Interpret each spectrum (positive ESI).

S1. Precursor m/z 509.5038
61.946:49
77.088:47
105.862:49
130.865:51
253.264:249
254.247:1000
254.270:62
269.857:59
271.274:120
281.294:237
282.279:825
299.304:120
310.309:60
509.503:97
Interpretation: C32H65N2O2+; most likely C32H64N2O2 as [M+H]+. No structure assigned. Class: Fatty Acyls. RT = 669 s.
Assigned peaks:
  253.264: C16H33N2+
  254.247: C16H32NO+
  271.274: C16H35N2O+
  281.294: C18H37N2+
  282.279: C18H36NO+
  299.304: C18H39N2O+
  310.309: C20H40NO+
  509.503: C32H65N2O2+ (precursor)
Chance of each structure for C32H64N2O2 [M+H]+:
  N-[2-(tetradecanoylamino)ethyl]hexadecanamide, CCCCCCCCCCCCCCCC(=O)NCCNC(=O)CCCCCCCCCCCCC: 0.50
  something else: 0.50

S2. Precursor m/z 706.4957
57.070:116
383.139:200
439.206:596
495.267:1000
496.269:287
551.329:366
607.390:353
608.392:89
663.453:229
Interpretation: No confident match or formula. RT = 672 s

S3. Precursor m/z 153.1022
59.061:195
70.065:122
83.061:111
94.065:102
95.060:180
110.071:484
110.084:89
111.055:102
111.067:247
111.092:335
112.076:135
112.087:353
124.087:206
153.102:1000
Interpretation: Best ion formula, uncertain: C8H13N2O+. RT = 761 s.
Assigned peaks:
  59.061: C2H7N2+
  70.065: C4H8N+
  83.061: C4H7N2+
  94.065: C6H8N+
  95.060: C5H7N2+
  111.055: C5H7N2O+
  111.092: C6H11N2+
  112.076: C6H10NO+
  153.102: C8H13N2O+ (precursor)

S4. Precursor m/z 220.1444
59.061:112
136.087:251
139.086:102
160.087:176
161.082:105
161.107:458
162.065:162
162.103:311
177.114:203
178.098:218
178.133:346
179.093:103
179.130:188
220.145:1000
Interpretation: C12H18N3O+; most likely C12H17N3O as [M+H]+. No structure assigned. RT = 763 s.
Assigned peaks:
  59.061: C2H7N2+
  136.087: C7H10N3+
  139.086: C7H11N2O+
  160.087: C9H10N3+
  161.082: C10H11NO+•
  161.107: C10H13N2+
  162.065: C8H8N3O+
  162.103: C9H12N3+
  178.098: C9H12N3O+
  178.133: C10H16N3+
  179.130: C11H17NO+•
  220.145: C12H18N3O+ (precursor)

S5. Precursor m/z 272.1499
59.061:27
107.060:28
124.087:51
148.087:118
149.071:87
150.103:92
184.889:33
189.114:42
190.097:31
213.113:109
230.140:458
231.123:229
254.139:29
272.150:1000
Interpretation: The ion is C14H18N5O+. Another ion of the same compound would help confirm this. RT = 764 s.
Assigned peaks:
  59.061: C2H7N2+
  107.060: C6H7N2+
  124.087: C6H10N3+
  148.087: C8H10N3+
  149.071: C8H9N2O+
  150.103: C8H12N3+
  189.114: C10H13N4+
  190.097: C10H12N3O+
  213.113: C12H13N4+
  230.140: C12H16N5+
  231.123: C12H15N4O+
  254.139: C14H16N5+
  272.150: C14H18N5O+ (precursor)

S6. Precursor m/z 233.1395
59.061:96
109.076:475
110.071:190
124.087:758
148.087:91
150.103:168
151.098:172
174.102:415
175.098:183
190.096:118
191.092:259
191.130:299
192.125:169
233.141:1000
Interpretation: Best ion formula, uncertain: C12H17N4O+. RT = 765 s.
Assigned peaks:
  59.061: C2H7N2+
  109.076: C6H9N2+
  110.071: C5H8N3+
  124.087: C6H10N3+
  148.087: C8H10N3+
  150.103: C8H12N3+
  151.098: C7H11N4+
  174.102: C10H12N3+
  175.098: C9H11N4+
  190.096: C10H12N3O+
  191.092: C9H11N4O+
  191.130: C10H15N4+
  192.125: C11H16N2O+•
  233.141: C12H17N4O+ (precursor)

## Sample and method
Mass spectrometer: Q Exactive
Sample: method: Kinetex 1.3 um C18; run type: blank
Dataset: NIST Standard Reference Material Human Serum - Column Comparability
Tags: GNPS, NIST, Serum, Chromatography
MassIVE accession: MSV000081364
